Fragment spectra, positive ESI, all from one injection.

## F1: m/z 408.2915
136.0416 999 C4H10NO2S+
408.2928 797 C24H42NO2S+ precursor
81.0703 463 C6H9+
390.2666 448
121.1010 375 C9H13+
149.1309 340 C11H17+
95.0850 302 C7H11+
137.1302 300
126.0214 265
135.1142 220
123.1155 207 C9H15+
273.2565 154 C20H33+
109.1012 130 C8H13+
119.0177 114
391.2762 101
189.1627 97 C14H21+
107.0858 94 C8H11+
205.1946 92 C15H25+
191.1786 91 C14H23+
138.0387 90
148.0016 90
148.0398 81 C8H6NO2+
203.1766 80 C15H23+
147.1160 72 C11H15+
163.1470 72 C12H19+
150.1340 67
76.0225 65 C2H6NS+
393.3199 64
164.1525 63
393.2718 63
137.0419 60 C8H9S+
93.0700 55 C7H9+
128.0136 52
136.1177 52
274.2585 48
361.7632 47
ID: Likely formula C24H41NO2S ([M+H]+, ion C24H42NO2S+). Likely class: Prenol lipids. Confidence 0.92. It comes off at 8.2 min.
Ranked candidates for C24H41NO2S [M+H]+: 0.33 COC(=O)C(N)CSCC=C(C)CCC=C(C)CCC=C(C)CCC=C(C)C | 0.05 COC(=O)C(CS)NCC=C(C)CCC=C(C)CCC=C(C)CCC=C(C)C | 0.03 COC(=O)C(N)CSC(C=C(C)CCC=C(C)C)CC=C(C)CCC=C(C)C | 0.59 something else

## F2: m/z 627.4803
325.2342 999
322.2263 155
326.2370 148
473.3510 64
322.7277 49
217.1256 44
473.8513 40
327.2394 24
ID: The ion is C34H68NaO8+. Likely class: Glycerolipids. Confidence 0.99. It comes off at 8.4 min.

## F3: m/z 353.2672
261.2196 999 C18H29O+
353.2664 764 C21H37O4+ precursor
335.2581 227 C21H35O3+
243.2087 221 C18H27+
95.0850 207 C7H11+
121.1012 190 C9H13+
262.2224 171
149.1326 166 C11H17+
135.1163 159 C10H15+
109.1005 139 C8H13+
123.1164 127 C9H15+
81.0700 119 C6H9+
133.1014 95 C10H13+
173.1308 94 C13H17+
107.0852 86 C8H11+
163.1472 84 C12H19+
131.0843 81 C10H11+
177.1611 77
147.1151 72 C11H15+
93.0695 70 C7H9+
159.1179 68
279.2290 64 C18H31O2+
336.2525 53
117.0537 50 C5H9O3+
145.1007 46 C11H13+
137.1301 44
79.0537 43 C6H7+
263.2283 41
161.1316 41 C12H17+
233.2267 37
201.1610 35
139.1129 32
150.1378 31
119.0851 31
123.0792 27
219.2083 27
ID: The ion is C21H37O4+. Likely class: Fatty Acyls. Confidence 1.00. It comes off at 8.5 min.

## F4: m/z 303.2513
211.2042 999 C14H27O+
285.2420 848 C17H33O3+
95.0857 291 C7H11+
212.2091 131
123.1155 108 C9H15+
111.1157 95 C8H15+
97.1009 80 C7H13+
88.0402 78
85.1018 73 C6H13+
228.9799 65
286.2539 65
247.2281 61
109.1013 52 C8H13+
229.2103 50
294.1237 41
112.9903 40
83.0839 39 C6H11+
282.1624 39
252.1345 36
99.1166 35 C7H15+
104.1067 35
196.1288 35
86.1028 34
263.0028 34
298.9042 34
117.0850 32
268.9754 32
293.1294 32
301.2825 32
161.1361 31
81.0706 30 C6H9+
125.1255 30
137.1295 30
300.1649 30
113.0594 29
128.1508 29
ID: Level 3: C17H34O4 | [M+H]+ | MG 14:0 or isomer. The spectrum gives chain length, not branching or attachment site. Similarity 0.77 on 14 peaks. It comes off at 8.6 min.

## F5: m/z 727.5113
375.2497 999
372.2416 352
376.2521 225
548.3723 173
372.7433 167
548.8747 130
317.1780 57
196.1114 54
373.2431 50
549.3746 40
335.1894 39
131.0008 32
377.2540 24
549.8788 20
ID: The ion is C42H72NaO8+. Confidence 0.96. It comes off at 8.6 min.

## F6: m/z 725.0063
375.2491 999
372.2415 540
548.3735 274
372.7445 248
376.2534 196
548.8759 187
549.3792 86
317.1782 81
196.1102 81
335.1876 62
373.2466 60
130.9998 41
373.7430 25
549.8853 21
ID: No confident match or formula. It comes off at 8.6 min.

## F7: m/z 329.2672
237.2198 999 C16H29O+
311.2570 637 C19H35O3+
219.2093 401 C16H27+
327.3799 289
329.2682 286 C19H37O4+ precursor
238.2225 169
121.1013 164 C9H13+
312.2592 146
135.1165 139 C10H15+
255.2305 121 C16H31O2+
83.0863 106 C6H11+
137.1325 102 C10H17+
95.0856 81 C7H11+
81.0702 80 C6H9+
123.1160 79 C9H15+
220.2138 79
97.1003 73 C7H13+
149.1308 68 C11H17+
109.1004 61 C8H13+
107.0860 45 C8H11+
125.0945 35
111.0799 33
163.1472 26
97.0652 24
139.1491 24
93.0713 23
ID: The ion is C19H37O4+. Confidence 1.00. It comes off at 8.7 min.

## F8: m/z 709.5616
263.2355 999 C18H31O+
245.2255 415 C18H29+
337.2731 413 C21H37O3+
355.2829 367 C21H39O4+
264.2391 162
356.2876 88
338.2751 65
137.1319 65 C10H17+
109.1006 56 C8H13+
165.1619 54 C12H21+
179.1776 48 C13H23+
161.1320 45 C12H17+
246.2293 42
175.1465 38
81.0706 38
149.1324 37
133.1001 36
95.0844 35
123.1161 34
189.1622 32
281.2446 30
151.1469 29
121.1008 29
135.1150 26
163.1484 26
265.2493 24
141.1268 23
147.1148 21
119.0855 21
97.1003 20
ID: The ion is C42H77O8+. Confidence 1.00. It comes off at 9.2 min.

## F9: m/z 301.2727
237.2184 999 C16H29O+
219.2092 833 C16H27+
255.2299 643 C16H31O2+
238.2254 503
283.2599 488 C18H35O2+
135.1175 344 C10H15+
83.0838 333 C6H11+
97.0994 333 C7H13+
220.2117 333
256.2324 295
163.1467 276 C12H19+
97.0635 261 C6H9O+
129.0886 257
177.1647 257
95.0900 250
111.1167 220 C8H15+
167.1423 212
195.1748 193
153.1332 185
185.1524 182 C11H21O2+
111.0815 174
125.1327 170 C9H17+
121.1090 159
149.1360 151
284.2674 151
157.1261 140
167.9965 140
285.2702 114
139.1069 110
175.0440 106
140.1109 102
83.0473 98 C5H7O+
147.1151 98 C11H15+
181.1518 98
157.1089 95
81.0673 91
ID: Likely formula C18H36O3 ([M+H]+, ion C18H37O3+). Likely class: Fatty Acyls. Confidence 0.94. It comes off at 9.3 min.
Ranked candidates for C18H36O3 [M+H]+: 0.06 ethyl 10-hydroxyhexadecanoate, CCCCCCC(O)CCCCCCCCC(=O)OCC | 0.05 ethyl 11-hydroxyhexadecanoate, CCCCCC(O)CCCCCCCCCC(=O)OCC | 0.04 ethyl 16-hydroxyhexadecanoate, CCOC(=O)CCCCCCCCCCCCCCCO | 0.85 something else

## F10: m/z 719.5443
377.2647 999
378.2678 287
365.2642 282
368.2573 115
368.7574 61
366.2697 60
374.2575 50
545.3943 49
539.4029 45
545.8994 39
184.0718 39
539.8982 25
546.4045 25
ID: No annotation. It comes off at 9.3 min.

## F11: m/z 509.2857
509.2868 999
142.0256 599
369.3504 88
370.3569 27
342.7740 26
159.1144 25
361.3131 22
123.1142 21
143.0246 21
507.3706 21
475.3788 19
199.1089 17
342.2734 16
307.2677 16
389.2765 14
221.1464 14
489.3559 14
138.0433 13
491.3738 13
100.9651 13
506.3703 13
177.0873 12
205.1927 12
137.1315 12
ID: The ion is C29H42NaO6+. This ion alone may not settle the call. Confidence 0.93. It comes off at 9.6 min.

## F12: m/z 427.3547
427.3546 999 C29H47O2+ precursor
165.0896 805 C10H13O2+
177.0902 104 C11H13O2+
345.2807 97
163.1099 84 C11H15O+
149.0936 77
83.0862 70 C6H11+
219.1380 65 C14H19O2+
205.1184 58
289.2141 56 C19H29O2+
191.1089 53
178.0910 51
213.1359 49
175.1072 48
123.1163 47 C9H15+
425.3093 43
173.0943 43 C12H13O+
301.2157 43 C20H29O2+
383.1882 42
206.1259 41
166.0968 40
359.2864 39
231.1326 38
203.1423 37 C14H19O+
119.0864 35 C9H11+
137.0611 32
265.1497 31
371.2907 31
215.1756 30
245.1896 29
340.2226 29
425.2195 29
173.0648 28
179.1047 28
385.2900 28
141.1602 26
ID: The ion is C29H47O2+. Confidence 0.99. It comes off at 10.1 min.
Ranked candidates for C29H46O2 [M+H]+: 0.43 CC(C)=CCCC(C)=CCCC(C)CCCC1(C)CCc2c(C)c(O)c(C)c(C)c2O1 | 0.05 C=CC(C(C)CCC=C(C)CCCC(C)C)C1(C)CCc2c(C)c(O)c(C)c(C)c2O1 | 0.03 CC(C)=CCCC(C)=CCCC(C)=CCCC(C)CCc1c(C)c(O)c(C)c(C)c1O | 0.49 something else

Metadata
Organism: Mus musculus
MS platform: maXis
Study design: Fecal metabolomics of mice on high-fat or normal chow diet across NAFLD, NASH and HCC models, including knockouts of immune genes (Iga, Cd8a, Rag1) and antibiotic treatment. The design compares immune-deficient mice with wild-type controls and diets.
Antibiotics: none
Health: NASH, obesity, HCC
Treatment: high-fat diet
Material: feces
Strain: C57Bl/6
Genotype: wild type
Method: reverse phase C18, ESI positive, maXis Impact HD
Time: 11 months
Extract: ethanol-water (9:1)
Dataset: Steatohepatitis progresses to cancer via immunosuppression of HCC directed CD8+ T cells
